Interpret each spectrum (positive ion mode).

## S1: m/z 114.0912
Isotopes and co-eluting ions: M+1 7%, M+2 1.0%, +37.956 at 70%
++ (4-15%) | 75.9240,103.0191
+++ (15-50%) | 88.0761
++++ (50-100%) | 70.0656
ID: The ion is C6H12NO+. Estimated probability 0.92. Eluted at 14.3 min. CE 35.
Chance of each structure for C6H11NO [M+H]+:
2,4,5-trimethyl-2,5-dihydro-1,3-oxazole, CC1=NC(C)OC1C, p=26%
something else, p=74%
Peak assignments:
70.0656 C4H8N+ (C2H4O lost)
88.0761 C4H10NO+ (C2H2 lost)

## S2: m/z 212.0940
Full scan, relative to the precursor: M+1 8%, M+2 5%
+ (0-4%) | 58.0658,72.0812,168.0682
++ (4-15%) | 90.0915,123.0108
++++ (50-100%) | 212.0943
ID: The ion is C7H18NO4S+. Estimated probability 1.00. Eluted at 13.3 min. CE 35.
Peak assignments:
58.0658 C3H8N+
72.0812 C4H10N+
90.0915 C4H12NO+
123.0108 C3H7O3S+ (C4H11NO lost)
168.0682 C5H14NO3S+ (C2H4O lost)
212.0943 C7H18NO4S+ precursor

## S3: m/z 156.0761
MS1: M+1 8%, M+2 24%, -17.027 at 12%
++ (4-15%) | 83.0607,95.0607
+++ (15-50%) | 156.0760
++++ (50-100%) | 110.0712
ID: histidine, NC(Cc1c[nH]cn1)C(=O)O; C6H9N3O2, [M+H]+. No standard was run. Likely class: Carboxylic acids and derivatives. Estimated probability 0.90. Eluted at 13.3 min. CE 35.
Chance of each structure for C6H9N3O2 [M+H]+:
histidine, NC(Cc1c[nH]cn1)C(=O)O, p=90%
something else, p=10%
Peak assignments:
83.0607 C4H7N2+ from *Cc1c[nH]cn1
95.0607 C5H7N2+ (CH3NO2 lost)
110.0712 C5H8N3+ histidine immonium
156.0760 C6H10N3O2+ precursor

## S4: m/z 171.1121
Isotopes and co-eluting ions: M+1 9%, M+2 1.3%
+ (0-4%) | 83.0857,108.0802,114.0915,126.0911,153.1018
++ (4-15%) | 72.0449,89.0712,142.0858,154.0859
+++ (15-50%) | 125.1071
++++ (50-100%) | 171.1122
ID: The ion is C8H15N2O2+. Estimated probability 0.99. Eluted at 13.6 min. CE 35.
Chance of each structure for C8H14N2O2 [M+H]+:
1,5-diazecane-2,6-dione, O=C1CCCCNC(=O)CCN1, p=10%
something else, p=90%
Peak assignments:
72.0449 C3H6NO+ (C5H9NO lost)
83.0857 C6H11+ (C2H4N2O2 lost)
89.0712 C3H9N2O+ (C5H6O lost)
108.0802 C7H10N+ (CH5NO2 lost)
114.0915 C6H12NO+ (C2H3NO lost)
125.1071 C7H13N2+ (CH2O2 lost)
126.0911 C7H12NO+ (CH3NO lost)
142.0858 C7H12NO2+ (CH3N lost)
153.1018 C8H13N2O+ (H2O lost)
154.0859 C8H12NO2+ (NH3 lost)
171.1122 C8H15N2O2+ precursor

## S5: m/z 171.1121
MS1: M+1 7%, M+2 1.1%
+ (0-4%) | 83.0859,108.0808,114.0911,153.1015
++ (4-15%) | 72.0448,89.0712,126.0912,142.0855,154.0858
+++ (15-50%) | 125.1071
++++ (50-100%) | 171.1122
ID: The ion is C8H15N2O2+. Estimated probability 0.99. Eluted at 14.0 min. CE 35.
Chance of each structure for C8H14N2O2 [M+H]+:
1,5-diazecane-2,6-dione, O=C1CCCCNC(=O)CCN1, p=10%
something else, p=90%
Peak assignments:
72.0448 C3H6NO+ (C5H9NO lost)
83.0859 C6H11+ (C2H4N2O2 lost)
89.0712 C3H9N2O+ (C5H6O lost)
108.0808 C7H10N+ (CH5NO2 lost)
114.0911 C6H12NO+ (C2H3NO lost)
125.1071 C7H13N2+ (CH2O2 lost)
126.0912 C7H12NO+ (CH3NO lost)
142.0855 C7H12NO2+ (CH3N lost)
153.1015 C8H13N2O+ (H2O lost)
154.0858 C8H12NO2+ (NH3 lost)
171.1122 C8H15N2O2+ precursor

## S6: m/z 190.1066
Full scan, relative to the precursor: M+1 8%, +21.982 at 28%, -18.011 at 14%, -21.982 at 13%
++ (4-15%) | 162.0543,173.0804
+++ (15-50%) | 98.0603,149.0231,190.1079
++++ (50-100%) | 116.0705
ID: The ion is C8H16NO4+. Likely class: Carboxylic acids and derivatives. Estimated probability 1.00. Eluted at 14.3 min. CE 35.
Peak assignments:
98.0603 C5H8NO+ (C3H8O3 lost)
116.0705 C5H10NO2+ (C3H6O2 lost)
173.0804 C8H13O4+ (NH3 lost)
190.1079 C8H16NO4+ precursor

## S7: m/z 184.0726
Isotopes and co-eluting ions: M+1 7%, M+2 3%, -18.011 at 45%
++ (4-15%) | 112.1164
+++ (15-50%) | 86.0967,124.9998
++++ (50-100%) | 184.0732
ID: The ion is C5H15NO4P+. Likely class: Organic phosphoric acids and derivatives. Estimated probability 0.92. Eluted at 14.0 min. CE 35.
Peak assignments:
86.0967 C5H12N+ (H3PO4 lost)
124.9998 C2H6O4P+ (C3H9N lost)
184.0732 C5H15NO4P+ precursor

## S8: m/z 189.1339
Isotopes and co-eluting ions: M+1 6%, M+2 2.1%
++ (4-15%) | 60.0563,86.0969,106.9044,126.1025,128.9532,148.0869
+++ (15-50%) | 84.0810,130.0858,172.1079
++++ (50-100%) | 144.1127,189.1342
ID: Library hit: Homoarginine; C7H16N4O2; [M+H]+; N=C(N)NCCCCC(N)C(=O)O. No standard was run, so an isomer is possible. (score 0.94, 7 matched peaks). Eluted at 14.2 min. CE 35.
Peak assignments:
84.0810 C5H10N+
86.0969 C5H12N+
126.1025 C6H12N3+ (CH5NO2 lost)
130.0858 C6H12NO2+ from *CCCCC(N)C(=O)O
144.1127 C6H14N3O+ (CH3NO lost)
172.1079 C7H14N3O2+ (NH3 lost)
189.1342 C7H17N4O2+ precursor

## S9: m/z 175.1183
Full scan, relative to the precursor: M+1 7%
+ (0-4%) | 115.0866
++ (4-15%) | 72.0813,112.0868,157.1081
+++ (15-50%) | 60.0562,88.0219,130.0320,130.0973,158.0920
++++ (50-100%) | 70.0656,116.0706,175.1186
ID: [M+H]+, C6H14N4O2, N=C(N)NCCCC(N)C(=O)O, Arginine [level 2] Stereochemistry is not determined. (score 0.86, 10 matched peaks). Eluted at 13.9 min. CE 35.
Peak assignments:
70.0656 C4H8N+
72.0813 C4H10N+
112.0868 C5H10N3+ (CH5NO2 lost)
115.0866 C5H11N2O+ (CH4N2O lost)
116.0706 C5H10NO2+ from *CCCC(N)C(=O)O
130.0973 C5H12N3O+ (CH3NO lost)
157.1081 C6H13N4O+ (H2O lost)
158.0920 C6H12N3O2+ (NH3 lost)
175.1186 C6H15N4O2+ precursor

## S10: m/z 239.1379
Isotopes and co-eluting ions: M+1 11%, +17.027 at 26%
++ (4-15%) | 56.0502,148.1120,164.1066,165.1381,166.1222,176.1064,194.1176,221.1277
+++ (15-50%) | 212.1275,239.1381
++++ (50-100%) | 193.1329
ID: The ion is C12H19N2O3+. Estimated probability 0.98. Eluted at 13.4 min. CE 35.
Chance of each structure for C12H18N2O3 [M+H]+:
O=C(O)C1C2CNCC(C2)C2CCCC(=O)N21, p=4%
2-amino-6-(2-formyl-5-methylpyrrol-1-yl)hexanoic acid, Cc1ccc(C=O)n1CCCCC(N)C(=O)O (in silico), p=4%
O=C(O)C1CC2(CN1)CC1(CCCC1)NC2=O, p=3%
something else, p=89%
Peak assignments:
56.0502 C3H6N+
148.1120 C10H14N+ (C2H5NO3 lost)
164.1066 C10H14NO+ (C2H5NO2 lost)
165.1381 C10H17N2+ (C2H2O3 lost)
166.1222 C10H16NO+ (C2H3NO2 lost)
176.1064 C11H14NO+ (CH5NO2 lost)
193.1329 C11H17N2O+ (CH2O2 lost)
194.1176 C11H16NO2+ (CH3NO lost)
212.1275 C11H18NO3+ (HCN lost)
221.1277 C12H17N2O2+ (H2O lost)
239.1381 C12H19N2O3+ precursor

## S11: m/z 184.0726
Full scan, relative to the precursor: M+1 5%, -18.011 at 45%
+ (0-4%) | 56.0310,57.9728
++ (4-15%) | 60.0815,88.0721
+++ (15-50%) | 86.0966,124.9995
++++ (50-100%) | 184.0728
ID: Phosphocholine, C[N+](C)(C)CCOP(=O)([O-])O; C5H15NO4P, [M]+. No standard was run. Estimated probability 0.94. Eluted at 13.6 min. CE 35.
Chance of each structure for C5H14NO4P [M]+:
Phosphocholine, C[N+](C)(C)CCOP(=O)([O-])O, p=94%
something else, p=6%
Peak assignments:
60.0815 C3H10N+ protonated trimethylamine
86.0966 C5H12N+ (H3PO4 lost)
124.9995 C2H6O4P+ (C3H9N lost)
184.0728 C5H15NO4P+ precursor

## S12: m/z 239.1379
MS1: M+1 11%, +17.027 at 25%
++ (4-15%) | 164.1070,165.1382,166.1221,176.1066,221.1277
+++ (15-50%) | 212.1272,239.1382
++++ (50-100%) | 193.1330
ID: The ion is C12H19N2O3+. Likely class: Carboxylic acids and derivatives. Estimated probability 0.98. Eluted at 14.2 min. CE 35.
Chance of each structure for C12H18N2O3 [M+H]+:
O=C(O)C1C2CNCC(C2)C2CCCC(=O)N21, p=4%
2-amino-6-(2-formyl-5-methylpyrrol-1-yl)hexanoic acid, Cc1ccc(C=O)n1CCCCC(N)C(=O)O (in silico), p=4%
O=C(O)C1CC2(CN1)CC1(CCCC1)NC2=O, p=3%
something else, p=89%
Peak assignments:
164.1070 C10H14NO+ (C2H5NO2 lost)
165.1382 C10H17N2+ (C2H2O3 lost)
166.1221 C10H16NO+ (C2H3NO2 lost)
176.1066 C11H14NO+ (CH5NO2 lost)
193.1330 C11H17N2O+ (CH2O2 lost)
212.1272 C11H18NO3+ (HCN lost)
221.1277 C12H17N2O2+ (H2O lost)
239.1382 C12H19N2O3+ precursor

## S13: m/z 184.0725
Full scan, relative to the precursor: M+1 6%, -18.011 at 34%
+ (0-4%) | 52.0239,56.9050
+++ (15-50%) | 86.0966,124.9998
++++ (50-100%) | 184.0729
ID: The ion is C5H15NO4P+. Estimated probability 0.93. Eluted at 13.2 min. CE 35.
Peak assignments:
86.0966 C5H12N+ (H3PO4 lost)
124.9998 C2H6O4P+ (C3H9N lost)
184.0729 C5H15NO4P+ precursor

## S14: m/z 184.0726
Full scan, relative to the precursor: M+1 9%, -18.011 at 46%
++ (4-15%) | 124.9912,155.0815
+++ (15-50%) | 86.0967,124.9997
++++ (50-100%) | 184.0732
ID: The ion is C5H15NO4P+. Estimated probability 0.92. Eluted at 14.5 min. CE 35.
Peak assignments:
86.0967 C5H12N+ (H3PO4 lost)
124.9997 C2H6O4P+ (C3H9N lost)
184.0732 C5H15NO4P+ precursor

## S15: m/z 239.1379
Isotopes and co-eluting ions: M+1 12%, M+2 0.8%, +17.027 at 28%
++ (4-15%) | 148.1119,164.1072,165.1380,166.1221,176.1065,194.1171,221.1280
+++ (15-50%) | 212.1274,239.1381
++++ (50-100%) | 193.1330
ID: The ion is C12H19N2O3+. Estimated probability 0.98. Eluted at 13.8 min. CE 35.
Chance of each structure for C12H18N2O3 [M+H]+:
O=C(O)C1C2CNCC(C2)C2CCCC(=O)N21, p=4%
2-amino-6-(2-formyl-5-methylpyrrol-1-yl)hexanoic acid, Cc1ccc(C=O)n1CCCCC(N)C(=O)O (in silico), p=4%
O=C(O)C1CC2(CN1)CC1(CCCC1)NC2=O, p=3%
something else, p=89%
Peak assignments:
148.1119 C10H14N+ (C2H5NO3 lost)
164.1072 C10H14NO+ (C2H5NO2 lost)
165.1380 C10H17N2+ (C2H2O3 lost)
166.1221 C10H16NO+ (C2H3NO2 lost)
176.1065 C11H14NO+ (CH5NO2 lost)
193.1330 C11H17N2O+ (CH2O2 lost)
194.1171 C11H16NO2+ (CH3NO lost)
212.1274 C11H18NO3+ (HCN lost)
221.1280 C12H17N2O2+ (H2O lost)
239.1381 C12H19N2O3+ precursor

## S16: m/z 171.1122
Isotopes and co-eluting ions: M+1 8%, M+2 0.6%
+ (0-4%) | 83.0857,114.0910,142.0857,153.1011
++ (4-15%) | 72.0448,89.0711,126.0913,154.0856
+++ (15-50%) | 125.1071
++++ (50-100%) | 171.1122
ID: The ion is C8H15N2O2+. Estimated probability 0.99. Eluted at 13.2 min. CE 35.
Chance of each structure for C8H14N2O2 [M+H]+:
1,5-diazecane-2,6-dione, O=C1CCCCNC(=O)CCN1, p=10%
something else, p=90%
Peak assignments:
72.0448 C3H6NO+ (C5H9NO lost)
83.0857 C6H11+ (C2H4N2O2 lost)
89.0711 C3H9N2O+ (C5H6O lost)
114.0910 C6H12NO+ (C2H3NO lost)
125.1071 C7H13N2+ (CH2O2 lost)
126.0913 C7H12NO+ (CH3NO lost)
142.0857 C7H12NO2+ (CH3N lost)
153.1011 C8H13N2O+ (H2O lost)
154.0856 C8H12NO2+ (NH3 lost)
171.1122 C8H15N2O2+ precursor

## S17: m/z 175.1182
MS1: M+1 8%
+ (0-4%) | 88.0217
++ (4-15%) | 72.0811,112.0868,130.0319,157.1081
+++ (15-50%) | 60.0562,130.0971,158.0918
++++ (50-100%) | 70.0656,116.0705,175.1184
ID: [M+H]+, C6H14N4O2, C(CNC(=N)N)CC(N)C(=O)O, Arginine [level 2]. Eluted at 13.5 min. CE 35.
Peak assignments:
70.0656 C4H8N+
72.0811 C4H10N+
112.0868 C5H10N3+ (CH5NO2 lost)
116.0705 C5H10NO2+ from *CCCC(N)C(=O)O
130.0971 C5H12N3O+ (CH3NO lost)
157.1081 C6H13N4O+ (H2O lost)
158.0918 C6H12N3O2+ (NH3 lost)
175.1184 C6H15N4O2+ precursor

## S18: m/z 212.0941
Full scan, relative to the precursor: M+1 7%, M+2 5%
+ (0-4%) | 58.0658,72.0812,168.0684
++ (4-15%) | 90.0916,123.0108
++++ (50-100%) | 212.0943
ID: The ion is C7H18NO4S+. Likely class: Organic sulfonic acids and derivatives. Estimated probability 1.00. Eluted at 14.1 min. CE 35.
Peak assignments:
58.0658 C3H8N+
72.0812 C4H10N+
90.0916 C4H12NO+
123.0108 C3H7O3S+ (C4H11NO lost)
168.0684 C5H14NO3S+ (C2H4O lost)
212.0943 C7H18NO4S+ precursor

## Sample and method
Species: Mus musculus
Instrument: Thermo Q Exactive Orbitrap
Material: fetal brain
Treatment: 13C-glucose infusion of dam for 3 hours
Time: embryonic day 18
Health: normal pregnancy (euglycemic)
Genotype: wild type dam
Project: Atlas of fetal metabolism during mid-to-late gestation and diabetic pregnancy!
